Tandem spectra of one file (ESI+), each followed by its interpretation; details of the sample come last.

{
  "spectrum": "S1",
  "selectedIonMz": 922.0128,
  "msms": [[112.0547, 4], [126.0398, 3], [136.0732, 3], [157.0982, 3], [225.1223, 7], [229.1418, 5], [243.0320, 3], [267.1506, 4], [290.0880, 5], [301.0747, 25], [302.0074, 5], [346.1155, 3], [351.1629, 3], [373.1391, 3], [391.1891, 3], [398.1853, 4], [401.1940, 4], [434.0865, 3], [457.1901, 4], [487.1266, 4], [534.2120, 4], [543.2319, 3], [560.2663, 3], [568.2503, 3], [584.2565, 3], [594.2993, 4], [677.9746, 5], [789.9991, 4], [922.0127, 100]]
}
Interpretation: Unassigned. Elutes at 2.7 min.

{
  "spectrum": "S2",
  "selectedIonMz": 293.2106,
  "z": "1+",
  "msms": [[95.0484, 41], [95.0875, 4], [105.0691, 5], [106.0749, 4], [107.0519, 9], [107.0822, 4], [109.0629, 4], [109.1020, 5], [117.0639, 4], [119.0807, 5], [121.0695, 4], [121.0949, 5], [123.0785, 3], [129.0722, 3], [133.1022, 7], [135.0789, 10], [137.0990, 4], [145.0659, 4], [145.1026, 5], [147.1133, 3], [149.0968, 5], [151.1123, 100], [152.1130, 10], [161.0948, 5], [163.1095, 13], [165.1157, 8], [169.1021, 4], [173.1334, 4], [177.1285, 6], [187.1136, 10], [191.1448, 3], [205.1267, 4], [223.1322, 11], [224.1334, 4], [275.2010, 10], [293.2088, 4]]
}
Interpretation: Ion formula probably C18H29O3+. Elutes at 5.8 min.
Peak formulas, by exact mass: 95.0484 C6H7O+; 105.0691 C8H9+; 109.0629 C7H9O+; 109.1020 C8H13+; 133.1022 C10H13+; 135.0789 C9H11O+; 145.1026 C11H13+; 149.0968 C10H13O+; 151.1123 C10H15O+; 161.0948 C11H13O+; 163.1095 C11H15O+; 173.1334 C13H17+; 177.1285 C12H17O+; 223.1322 C13H19O3+ (C5H10 lost); 275.2010 C18H27O2+ (H2O lost); 293.2088 C18H29O3+ (precursor)

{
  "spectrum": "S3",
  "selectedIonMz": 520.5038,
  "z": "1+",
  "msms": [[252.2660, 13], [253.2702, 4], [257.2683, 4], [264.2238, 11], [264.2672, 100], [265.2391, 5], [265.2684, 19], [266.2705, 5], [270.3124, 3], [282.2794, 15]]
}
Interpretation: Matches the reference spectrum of Cer 18:1;O2/16:0: C34H67NO3, ion [M+H-H2O]+. Elutes at 9.4 min.
Peak formulas, by exact mass: 252.2660 C17H34N+; 264.2672 C18H34N+; 282.2794 C18H36NO+

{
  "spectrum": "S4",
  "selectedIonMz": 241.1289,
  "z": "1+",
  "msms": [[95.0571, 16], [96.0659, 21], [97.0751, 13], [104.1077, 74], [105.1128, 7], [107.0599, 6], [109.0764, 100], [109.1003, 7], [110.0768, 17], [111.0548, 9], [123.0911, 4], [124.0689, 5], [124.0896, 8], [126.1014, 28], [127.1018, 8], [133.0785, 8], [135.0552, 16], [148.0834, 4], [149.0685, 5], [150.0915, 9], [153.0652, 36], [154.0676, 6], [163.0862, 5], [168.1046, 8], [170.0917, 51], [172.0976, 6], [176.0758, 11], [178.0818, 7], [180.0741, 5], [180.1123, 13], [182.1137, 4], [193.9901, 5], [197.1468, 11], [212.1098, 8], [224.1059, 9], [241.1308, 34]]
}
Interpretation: [M+H]+ of C10H16N4O3. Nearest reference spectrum Anserine, Cn1cncc1CC(NC(=O)CCN)C(=O)O; the fit is partial, so an isomer is as likely. Elutes at 0.2 min.
Peak formulas, by exact mass: 97.0751 C5H9N2+; 107.0599 C6H7N2+; 109.0764 C6H9N2+; 111.0548 C5H7N2O+; 126.1014 C6H12N3+; 135.0552 C7H7N2O+; 153.0652 C7H9N2O2+ (C3H8N2O lost); 170.0917 C7H12N3O2+ (C3H5NO lost); 180.1123 C9H14N3O+ (CH3NO2 lost); 241.1308 C10H17N4O3+ (precursor)

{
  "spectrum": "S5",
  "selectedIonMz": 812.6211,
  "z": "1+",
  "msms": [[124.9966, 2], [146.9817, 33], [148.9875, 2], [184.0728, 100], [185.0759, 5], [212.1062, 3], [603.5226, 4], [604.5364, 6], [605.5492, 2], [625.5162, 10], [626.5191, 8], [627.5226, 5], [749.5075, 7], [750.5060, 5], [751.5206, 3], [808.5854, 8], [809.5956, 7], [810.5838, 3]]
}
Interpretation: C46H87NO8P+; most likely C46H86NO8P as [M+H]+. No structure assigned. Likely class: Glycerophospholipids. Elutes at 8.5 min.
Peak formulas, by exact mass: 184.0728 C5H15NO4P+; 604.5364 C35H75NO4P+; 625.5162 C34H74O7P+; 626.5191 C37H73NO4P+

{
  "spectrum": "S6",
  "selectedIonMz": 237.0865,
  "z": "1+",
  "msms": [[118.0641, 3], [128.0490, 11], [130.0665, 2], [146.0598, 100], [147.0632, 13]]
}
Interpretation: C11H13N2O4+; most likely C11H12N2O4 as [M+H]+. No structure assigned. Elutes at 0.4 min.
Candidates for C11H12N2O4 [M+H]+, with the chance of each: 3-(3-hydroxy-2-oxo-2,3-dihydro-1H-indol-3-yl)-alanine, NC(CC1(O)C(=O)Nc2ccccc21)C(=O)O, p=0.22; Formylkynurenine, NC(CC(=O)c1ccccc1NC=O)C(=O)O, p=0.11; none of these, p=0.67
Peak formulas, by exact mass: 128.0490 C9H6N+; 146.0598 C9H8NO+ (C2H5NO3 lost)

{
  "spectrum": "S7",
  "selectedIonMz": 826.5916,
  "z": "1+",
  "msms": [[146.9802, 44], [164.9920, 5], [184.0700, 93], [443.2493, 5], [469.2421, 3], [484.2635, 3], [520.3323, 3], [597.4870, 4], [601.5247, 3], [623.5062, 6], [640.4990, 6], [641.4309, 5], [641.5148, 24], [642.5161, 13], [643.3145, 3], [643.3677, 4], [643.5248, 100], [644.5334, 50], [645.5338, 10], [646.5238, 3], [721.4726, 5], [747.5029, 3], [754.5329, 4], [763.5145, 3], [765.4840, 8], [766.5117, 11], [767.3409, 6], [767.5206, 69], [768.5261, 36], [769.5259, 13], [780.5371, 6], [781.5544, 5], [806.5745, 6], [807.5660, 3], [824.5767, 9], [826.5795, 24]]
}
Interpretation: Best formula C44H86NO9P as [M+Na]+; not identified further. Elutes at 8.5 min.
Peak formulas, by exact mass: 146.9802 C2H5NaO4P+; 164.9920 C2H7NaO5P+; 767.5206 C41H77NaO9P+ (C3H9N lost)

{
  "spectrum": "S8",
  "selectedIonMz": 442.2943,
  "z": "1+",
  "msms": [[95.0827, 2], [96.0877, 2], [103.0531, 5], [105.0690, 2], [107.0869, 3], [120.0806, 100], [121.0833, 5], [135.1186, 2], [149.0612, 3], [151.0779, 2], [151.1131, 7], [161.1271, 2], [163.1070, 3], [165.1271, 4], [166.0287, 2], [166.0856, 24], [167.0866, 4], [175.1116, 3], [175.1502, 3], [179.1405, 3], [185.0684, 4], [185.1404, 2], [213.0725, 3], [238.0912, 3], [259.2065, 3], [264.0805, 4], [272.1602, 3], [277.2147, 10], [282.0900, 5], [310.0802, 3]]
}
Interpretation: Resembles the [M+H]+ spectrum of FA 18:3 amide of phenylalanine (m/z 426.3003); the precursor differs by +O. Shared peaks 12, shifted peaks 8. Likely C27H39NO4, observed as [M+H]+. Reads as an extra oxygen (hydroxylated or oxidized form). The link is tentative. Elutes at 4.8 min.
Peak formulas, by exact mass: 103.0531 C8H7+; 105.0690 C8H9+; 107.0869 C8H11+; 120.0806 C8H10N+; 151.1131 C10H15O+; 165.1271 C11H17O+; 166.0856 C9H12NO2+; 175.1116 C12H15O+; 179.1405 C12H19O+; 259.2065 C18H27O+; 277.2147 C18H29O2+

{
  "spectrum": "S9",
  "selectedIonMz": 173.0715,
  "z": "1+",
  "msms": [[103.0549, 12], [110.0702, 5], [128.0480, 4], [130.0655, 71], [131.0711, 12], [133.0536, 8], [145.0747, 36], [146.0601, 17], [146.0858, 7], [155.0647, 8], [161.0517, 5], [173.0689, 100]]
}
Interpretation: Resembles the [M+H-CH3OH]+ spectrum of methyl 2-[2-(1H-indol-3-yl)acetamido]benzoate (COC(=O)c1ccccc1NC(=O)Cc1c[nH]c2ccccc12, m/z 277.0972); the precursor differs by -C7H4O. 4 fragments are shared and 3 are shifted. Likely C11H12N2O2, observed as [M+H-CH3OH]+. The scaffold is a hypothesis. Elutes at 0.6 min.
Peak formulas, by exact mass: 103.0549 C8H7+ (C2H2N2O lost); 128.0480 C9H6N+ (CH3NO lost); 130.0655 C9H8N+ (HNCO lost); 145.0747 C9H9N2+ (CO lost); 173.0689 C10H9N2O+ (precursor)

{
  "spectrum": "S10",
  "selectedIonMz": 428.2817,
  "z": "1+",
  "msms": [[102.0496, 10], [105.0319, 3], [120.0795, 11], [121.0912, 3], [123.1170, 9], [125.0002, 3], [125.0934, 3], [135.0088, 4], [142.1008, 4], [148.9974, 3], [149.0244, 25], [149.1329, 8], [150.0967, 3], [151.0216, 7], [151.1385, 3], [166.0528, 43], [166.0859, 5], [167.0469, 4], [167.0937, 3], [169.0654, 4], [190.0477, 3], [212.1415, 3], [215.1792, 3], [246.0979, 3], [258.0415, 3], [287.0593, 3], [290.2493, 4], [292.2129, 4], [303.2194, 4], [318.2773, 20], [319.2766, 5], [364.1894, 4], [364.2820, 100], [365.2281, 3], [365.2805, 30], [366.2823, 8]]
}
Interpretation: C23H42NO4S+; most likely C23H41NO4S as [M+H]+. No structure assigned. Elutes at 6.1 min.
Peak formulas, by exact mass: 120.0795 C8H10N+; 123.1170 C9H15+; 149.1329 C11H17+; 151.0216 C8H7OS+; 166.0528 C5H12NO3S+; 166.0859 C9H12NO2+; 318.2773 C21H36NO+; 364.2820 C22H38NO3+ (CH4OS lost)

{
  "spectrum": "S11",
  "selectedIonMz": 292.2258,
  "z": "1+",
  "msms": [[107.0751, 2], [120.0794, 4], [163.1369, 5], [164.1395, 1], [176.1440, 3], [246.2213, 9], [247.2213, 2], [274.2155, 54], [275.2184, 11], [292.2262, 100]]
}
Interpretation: C18H30NO2+; most likely C18H29NO2 as [M+H]+. No structure assigned. Elutes at 4.0 min.
Peak formulas, by exact mass: 120.0794 C8H10N+; 176.1440 C12H18N+; 246.2213 C17H28N+ (CH2O2 lost); 274.2155 C18H28NO+ (H2O lost); 292.2262 C18H30NO2+ (precursor)

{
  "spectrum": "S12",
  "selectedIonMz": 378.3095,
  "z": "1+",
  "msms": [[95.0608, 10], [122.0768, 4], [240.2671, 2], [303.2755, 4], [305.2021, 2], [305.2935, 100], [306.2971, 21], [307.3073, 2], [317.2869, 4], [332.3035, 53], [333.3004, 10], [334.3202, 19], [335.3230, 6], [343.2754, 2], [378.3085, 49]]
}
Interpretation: C22H40N3O2+; most likely C22H39N3O2 as [M+H]+. No structure assigned. Elutes at 5.0 min.
Candidates for C22H39N3O2 [M+H]+, with the chance of each: CCCCCCCCCCCCCCCC1NC(C(=O)O)Cc2[nH]cnc21 (in silico), p=0.19; none of these, p=0.81
Peak formulas, by exact mass: 95.0608 C5H7N2+; 305.2935 C20H37N2+ (C2H3NO2 lost); 332.3035 C21H38N3+ (CH2O2 lost); 334.3202 C21H40N3+ (CO2 lost); 378.3085 C22H40N3O2+ (precursor)

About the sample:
Source given for the study: animalia
Mass spectrometer: maXis
Preparation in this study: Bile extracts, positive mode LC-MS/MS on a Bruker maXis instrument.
Material: bile
Method: positive mode LC-MS/MS, maXis
Project: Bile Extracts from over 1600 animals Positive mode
